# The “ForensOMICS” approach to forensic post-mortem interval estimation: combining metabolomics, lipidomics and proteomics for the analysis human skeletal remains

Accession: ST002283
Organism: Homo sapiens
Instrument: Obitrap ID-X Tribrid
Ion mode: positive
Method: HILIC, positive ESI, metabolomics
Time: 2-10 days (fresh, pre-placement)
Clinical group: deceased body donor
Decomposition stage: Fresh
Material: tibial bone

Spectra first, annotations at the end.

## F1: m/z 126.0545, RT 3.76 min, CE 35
{53.0382, 9} (C4H5+ (C2H3NO2 lost)); {54.0335, 3} (C3H4N+ (C3H4O2 lost)); {55.0176, 2} (C3H3O+ (C3H5NO lost)); {55.0539, 3} (C4H7+ (C2HNO2 lost)); {56.0491, 6} (C3H6N+ (C3H2O2 lost)); {57.0332, 2} (C3H5O+ (C3H3NO lost)); {58.0647, 2}; {70.0647, 4} (C4H8N+ (C2O2 lost));
{71.0123, 6} (C3H3O2+ (C3H5N lost)); {80.0490, 5} (C5H6N+ (CH2O2 lost)); {80.0633, 1}; {81.0331, 5} (C5H5O+ (CH3NO lost)); {98.0597, 1} (C5H8NO+ (CO lost)); {108.0438, 4} (C6H6NO+ (H2O lost)); {109.0277, 3} (C6H5O2+ (NH3 lost)); {126.0544, 100} (C6H8NO2+ (precursor))
## F2: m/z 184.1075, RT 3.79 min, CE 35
{68.0490, 5} (C4H6N+ (C4H8N2O2 lost)); {69.0442, 16} (C3H5N2+ (C5H9NO2 lost)); {70.0647, 87} (C4H8N+ (C4H6N2O2 lost)); {71.0487, 6} (C4H7O+ (C4H7N3O lost)); {95.0599, 3}; {111.0914, 3}; {138.1019, 22} (C7H12N3+ (CH2O2 lost)); {139.0857, 4} (C7H11N2O+ (CH3NO lost));
{166.0967, 100} (C8H12N3O+ (H2O lost)); {184.1071, 15} (C8H14N3O2+ (precursor))
## F3: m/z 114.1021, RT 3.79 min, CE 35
{55.0539, 100} (C4H7+ (CH5N3 lost)); {60.0553, 20}; {69.0696, 17}; {70.0649, 14} (C4H8N+ (CH4N2 lost)); {72.0552, 30}; {72.0803, 26} (C4H10N+ (CH2N2 lost)); {77.9409, 17}; {79.0538, 20};
{114.1021, 62} (C5H12N3+ (precursor))
## F4: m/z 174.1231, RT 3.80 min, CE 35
{55.0539, 63} (C4H7+ (C3H9N3O2 lost)); {56.0491, 6} (C3H6N+ (C4H10N2O2 lost)); {60.0552, 4}; {73.0643, 49} (C4H9O+ (C3H7N3O lost)); {82.0646, 4} (C5H8N+ (C2H8N2O2 lost)); {83.0486, 3}; {100.0751, 18} (C5H10NO+ (C2H6N2O lost)); {115.0747, 100} (C6H11O2+ (CH5N3 lost));
{132.1013, 7} (C6H14NO2+ (CH2N2 lost)); {174.1230, 54} (C7H16N3O2+ (precursor))
## F5: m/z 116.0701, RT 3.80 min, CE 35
{55.0176, 11} (C3H3O+ (C2H7NO lost)); {70.0648, 100} (C4H8N+ (CH2O2 lost)); {98.0597, 10} (C5H8NO+ (H2O lost)); {116.0701, 24} (C5H10NO2+ (precursor))
## F6: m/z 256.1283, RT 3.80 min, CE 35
{57.0346, 13}; {70.0647, 100} (C4H8N+ (C7H10N2O4 lost)); {86.0960, 54} (C5H12N+ (C6H6N2O4 lost)); {88.0752, 36} (C4H10NO+ (C7H8N2O3 lost)); {89.0593, 23} (C4H9O2+ (C7H9N3O2 lost)); {114.0542, 24} (C5H8NO2+ (C6H10N2O2 lost)); {139.0862, 22} (C7H11N2O+ (C4H7NO3 lost)); {141.0651, 74} (C6H9N2O2+ (C5H9NO2 lost));
{211.1068, 29} (C10H15N2O3+ (CH3NO lost))
## F7: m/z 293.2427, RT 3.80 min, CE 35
{84.0803, 12} (C5H10N+); {98.0958, 3}; {102.0908, 5} (C5H12NO+ (C9H21NO3 lost)); {142.1220, 19} (C8H16NO+ (C6H17NO3 lost)); {160.1325, 100} (C8H18NO2+ from *CCN(CC(C)O)CC(C)O); {293.2427, 9} (C14H33N2O4+ (precursor))
## F8: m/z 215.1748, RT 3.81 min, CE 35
{57.0694, 4} (C4H9+ (C7H14N2O2 lost)); {61.0394, 3}; {70.0647, 4} (C4H8N+ (C7H15NO2 lost)); {72.0803, 28} (C4H10N+ (C7H13NO2 lost)); {74.0959, 4} (C4H12N+ (C7H11NO2 lost)); {89.9255, 3}; {98.0595, 5} (C5H8NO+ (C6H15NO lost)); {101.1068, 7} (C5H13N2+ (C6H10O2 lost));
{110.9783, 3}; {114.9677, 3}; {116.8493, 3}; {128.1427, 43} (C8H18N+ (C3H5NO2 lost)); {169.1691, 28} (C10H21N2+ (CH2O2 lost)); {180.0270, 3}; {197.0527, 3}; {207.0558, 3};
{215.1745, 100} (C11H23N2O2+ (precursor))
## F9: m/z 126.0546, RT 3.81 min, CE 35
{53.0383, 10} (C4H5+ (C2H3NO2 lost)); {54.0335, 3} (C3H4N+ (C3H4O2 lost)); {55.0175, 3} (C3H3O+ (C3H5NO lost)); {55.0539, 4} (C4H7+ (C2HNO2 lost)); {56.0491, 4} (C3H6N+ (C3H2O2 lost)); {57.0332, 1} (C3H5O+ (C3H3NO lost)); {58.0648, 1}; {65.9411, 1};
{68.9967, 2} (C3HO2+ (C3H7N lost)); {70.0647, 4} (C4H8N+ (C2O2 lost)); {71.0124, 7} (C3H3O2+ (C3H5N lost)); {80.0491, 5} (C5H6N+ (CH2O2 lost)); {81.0331, 7} (C5H5O+ (CH3NO lost)); {98.0595, 4} (C5H8NO+ (CO lost)); {108.0439, 5} (C6H6NO+ (H2O lost)); {109.0279, 2} (C6H5O2+ (NH3 lost));
{110.9738, 1}; {126.0544, 100} (C6H8NO2+ (precursor))
## F10: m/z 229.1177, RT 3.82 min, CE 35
{57.0330, 7} (C3H5O+ (C7H12N2O3 lost)); {70.0647, 67} (C4H8N+ (C6H9NO4 lost)); {86.0597, 8} (C4H8NO+ (C6H9NO3 lost)); {114.0546, 9} (C5H8NO2+ (C5H9NO2 lost)); {116.0701, 100} (C5H10NO2+ (C5H7NO2 lost))
## F11: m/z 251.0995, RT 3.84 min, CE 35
{59.0488, 100} (C3H7O+ (C7H9N2NaO3 lost)); {62.9406, 18}; {81.9460, 21}; {98.9836, 58}; {137.0450, 45}; {154.0466, 38} (C5H9NNaO3+ (C5H7NO lost)); {205.1543, 25}; {251.0993, 83} (C10H16N2NaO4+ (precursor))
## F12: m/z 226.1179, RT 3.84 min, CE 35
{68.0491, 13} (C4H6N+ (C6H10N2O3 lost)); {70.0647, 9} (C4H8N+ (C6H8N2O3 lost)); {86.0596, 10} (C4H8NO+ (C6H8N2O2 lost)); {98.0598, 7} (C5H8NO+ (C5H8N2O2 lost)); {114.0544, 16} (C5H8NO2+ (C5H8N2O lost)); {158.0797, 8} (C7H12NO3+ (C3H4N2 lost)); {173.0041, 7}; {181.0963, 100} (C9H13N2O2+ (CH3NO lost));
{209.0915, 19} (C10H13N2O3+ (NH3 lost))
## F13: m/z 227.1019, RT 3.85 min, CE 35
{55.0176, 23} (C3H3O+ (C7H12N2O3 lost)); {55.0540, 12} (C4H7+ (C6H8N2O4 lost)); {70.0647, 100} (C4H8N+ (C6H7NO4 lost)); {100.1117, 27}; {116.0701, 78} (C5H10NO2+ (C5H5NO2 lost)); {174.0538, 14} (C10H8NO2+ (2 H2O + NH3 lost)); {182.1000, 12}; {224.7525, 12}
## F14: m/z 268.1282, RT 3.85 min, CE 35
{62.9083, 33}; {64.0274, 34}; {66.0163, 27}; {70.0648, 69} (C4H8N+ (C8H10N2O4 lost)); {116.0699, 46} (C5H10NO2+ (C7H8N2O2 lost)); {122.0818, 30}; {125.0704, 100} (C6H9N2O+ (C6H9NO3 lost)); {148.9765, 35}
## F15: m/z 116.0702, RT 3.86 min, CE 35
{50.9198, 4}; {55.0174, 5} (C3H3O+ (C2H7NO lost)); {64.0165, 4}; {70.0647, 100} (C4H8N+ (CH2O2 lost)); {84.0804, 8}; {98.0596, 6} (C5H8NO+ (H2O lost)); {116.0700, 23} (C5H10NO2+ (precursor))
## F16: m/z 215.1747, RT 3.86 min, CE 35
{57.0695, 6} (C4H9+ (C7H14N2O2 lost)); {70.0648, 3} (C4H8N+ (C7H15NO2 lost)); {72.0803, 18} (C4H10N+ (C7H13NO2 lost)); {74.0960, 3} (C4H12N+ (C7H11NO2 lost)); {76.0389, 2} (C2H6NO2+ (C9H17N lost)); {86.0959, 3} (C5H12N+ (C6H11NO2 lost)); {128.1427, 53} (C8H18N+ (C3H5NO2 lost)); {130.1582, 5} (C8H20N+ (C3H3NO2 lost));
{169.1690, 12} (C10H21N2+ (CH2O2 lost)); {215.1744, 100} (C11H23N2O2+ (precursor))
## F17: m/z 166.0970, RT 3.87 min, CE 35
{53.0454, 5}; {65.9725, 4}; {69.0443, 22} (C3H5N2+ (C5H7NO lost)); {70.0648, 100} (C4H8N+ (C4H4N2O lost)); {78.0363, 5}; {78.9050, 5}; {78.9332, 6}; {95.0600, 6} (C5H7N2+ (C3H5NO lost));
{124.0865, 12} (C6H10N3+ (C2H2O lost)); {141.1746, 4}; {157.1048, 4}; {166.0966, 16} (C8H12N3O+ (precursor))
## F18: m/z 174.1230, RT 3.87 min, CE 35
{55.0539, 100} (C4H7+ (C3H9N3O2 lost)); {56.0492, 39} (C3H6N+ (C4H10N2O2 lost)); {60.0553, 53}; {73.0644, 40} (C4H9O+ (C3H7N3O lost)); {92.1254, 37}; {104.0524, 37}; {108.9645, 34}; {114.0907, 52} (C6H12NO+ (CH4N2O lost));
{115.0749, 70} (C6H11O2+ (CH5N3 lost)); {130.0648, 48}; {174.1249, 40}

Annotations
F1 (126.0545): Ion formula C6H8NO2+; adduct and structure open. Estimated probability 1.00.
F2 (184.1075): Ion formula C8H14N3O2+; adduct and structure open.
F3 (114.1021): C5H12N3+; most likely C5H11N3 as [M+H]+. No structure assigned. Class: Organonitrogen compounds. Estimated probability 0.96.
Candidates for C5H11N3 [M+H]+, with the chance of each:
- 2-but-3-enylguanidine, C=CCCN=C(N)N (0.34)
- 2-(cyclopropylmethyl)guanidine, NC(N)=NCC1CC1 (0.05)
- something else (0.61)
F4 (174.1231): C7H16N3O2+; most likely C7H15N3O2 as [M+H]+. No structure assigned. Estimated probability 0.99.
F5 (116.0701): Ion formula C5H10NO2+; adduct and structure open. Possibly formed in the source.
F6 (256.1283): C11H18N3O4+; most likely C11H17N3O4 as [M+H]+. No structure assigned. Estimated probability 0.89.
F7 (293.2427): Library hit: Edetol; C14H32N2O4; [M+H]+; CC(O)CN(CCN(CC(C)O)CC(C)O)CC(C)O. Class: Organic nitrogen compounds / Organonitrogen compounds.
F8 (215.1748): C11H23N2O2+; most likely C11H22N2O2 as [M+H]+. No structure assigned.
Candidates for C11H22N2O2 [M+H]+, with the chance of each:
- CCCCN(CCCC)N=C(C)C(=O)O (in silico) (0.18)
- 2-[(dibutylamino)methylideneamino]acetic acid, CCCCN(C=NCC(=O)O)CCCC (0.05)
- 2-(octylhydrazinylidene)propanoic acid, CCCCCCCCNN=C(C)C(=O)O (0.05)
- 2-(2-ethylhexylhydrazinylidene)propanoic acid, CCCCC(CC)CNN=C(C)C(=O)O (0.04)
- something else (0.68)
F9 (126.0546): Ion formula C6H8NO2+; adduct and structure open. Estimated probability 1.00.
F10 (229.1177): C10H17N2O4+; most likely C10H16N2O4 as [M+H]+. No structure assigned. Class: Carboxylic acids and derivatives. Estimated probability 1.00.
Candidates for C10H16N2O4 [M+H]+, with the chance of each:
- 1-[2-(propanoylamino)acetyl]pyrrolidine-2-carboxylic acid, CCC(=O)NCC(=O)N1CCCC1C(=O)O (in silico) (0.22)
- something else (0.78)
F11 (251.0995): C10H16N2NaO4+; most likely C10H16N2O4 as [M+Na]+. No structure assigned. Class: Carboxylic acids and derivatives. Another ion of the same compound would help confirm this.
F12 (226.1179): Ion formula C10H16N3O3+; adduct and structure open.
F13 (227.1019): C10H15N2O4+; most likely C10H14N2O4 as [M+H]+. No structure assigned. Class: Carboxylic acids and derivatives. Estimated probability 0.93.
Candidates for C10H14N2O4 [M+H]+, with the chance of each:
- C=CC(=O)NCC(=O)N1CCCC1C(=O)O (in silico) (0.16)
- CC1NC(C(=O)N2CCCC2C(=O)O)=CO1 (0.06)
- something else (0.78)
F14 (268.1282): Ion formula C12H18N3O4+; adduct and structure open. Another ion of the same compound would help confirm this.
F15 (116.0702): Ion formula C5H10NO2+; adduct and structure open. Possibly formed in the source. Estimated probability 1.00.
F16 (215.1747): C11H23N2O2+; most likely C11H22N2O2 as [M+H]+. No structure assigned.
Candidates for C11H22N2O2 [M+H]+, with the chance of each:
- CCCCN(CCCC)N=C(C)C(=O)O (in silico) (0.18)
- 2-[(dibutylamino)methylideneamino]acetic acid, CCCCN(C=NCC(=O)O)CCCC (0.05)
- 2-(octylhydrazinylidene)propanoic acid, CCCCCCCCNN=C(C)C(=O)O (0.05)
- 2-(2-ethylhexylhydrazinylidene)propanoic acid, CCCCC(CC)CNN=C(C)C(=O)O (0.04)
- something else (0.68)
F17 (166.0970): Ion formula C8H12N3O+; adduct and structure open.
F18 (174.1230): Ion formula C7H16N3O2+; adduct and structure open.
Candidates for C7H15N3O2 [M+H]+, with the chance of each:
- 6-carbamimidamidohexanoic acid, N=C(N)NCCCCCC(=O)O (0.27)
- 6-(hydrazinylmethylideneamino)hexanoic acid, NNC=NCCCCCC(=O)O (0.08)
- methyl 5-(diaminomethylideneamino)pentanoate, COC(=O)CCCCN=C(N)N (in silico) (0.05)
- something else (0.60)
